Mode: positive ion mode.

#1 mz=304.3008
91.055 38 C7H7+
92.061 5
212.238 100 C14H30N+
213.240 20
304.300 78 C21H38N+ (precursor)
ID: [M]+ of C21H38N: Benzododecinium, CCCCCCCCCCCC[N+](C)(C)Cc1ccccc1, or an isomer much like it. Retention time: 7.7 min.
Structure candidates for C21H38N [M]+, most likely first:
Benzododecinium, CCCCCCCCCCCC[N+](C)(C)Cc1ccccc1 97%
not listed 3%

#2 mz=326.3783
184.206 3 C12H26N+
186.222 38 C12H28N+
187.223 4
326.378 100 C22H48N+ (precursor)
ID: [M]+ of C22H48N: Didecyl-dimethylammonium, CCCCCCCCCC[N+](C)(C)CCCCCCCCCC, or an isomer much like it. Retention time: 8.8 min.
Structure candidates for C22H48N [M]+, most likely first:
Didecyl-dimethylammonium, CCCCCCCCCC[N+](C)(C)CCCCCCCCCC 96%
not listed 4%

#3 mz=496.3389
104.108 14 C5H14NO+
125.000 11 C2H6O4P+
184.074 100
185.076 5
313.266 8
419.249 5
478.323 7 C24H49NO6P+
496.339 18 C24H51NO7P+ (precursor)
ID: Fragments are those of a lysophosphatidylcholine. Mass fits LPC 16:0, C24H50NO7P, as [M+H]+. Retention time: 7.8 min.

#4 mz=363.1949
114.042 6
133.102 9
134.028 67 C4H8NO2S+
135.034 7
160.044 13 C6H10NO2S+
196.172 8 C12H22NO+
223.073 58 C7H15N2O4S+
233.193 6 C13H29OS+
242.176 100 C13H24NO3+
243.179 14
ID: Likely formula C16H30N2O5S ([M+H]+, ion C16H31N2O5S+). Retention time: 4.5 min.
Structure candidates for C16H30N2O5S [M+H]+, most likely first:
CCCCCCCCC(=O)NC(CCSCC(N)C(=O)O)C(=O)O (in silico) 15%
not listed 85%

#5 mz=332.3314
91.056 22 C7H7+
92.058 3
240.269 100 C16H34N+
241.272 11
332.331 88 C23H42N+ (precursor)
ID: [M]+ of C23H42N: Benzyl-dimethyl-tetradecylammonium, CCCCCCCCCCCCCC[N+](C)(C)Cc1ccccc1, or an isomer much like it. Retention time: 8.4 min.
Structure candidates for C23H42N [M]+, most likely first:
Benzyl-dimethyl-tetradecylammonium, CCCCCCCCCCCCCC[N+](C)(C)Cc1ccccc1 97%
not listed 3%

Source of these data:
Organism listed for the study: Homo sapiens
Mass spectrometer: maXis
Sample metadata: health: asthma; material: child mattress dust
Dataset: Mattress Dust
Tags: asthma
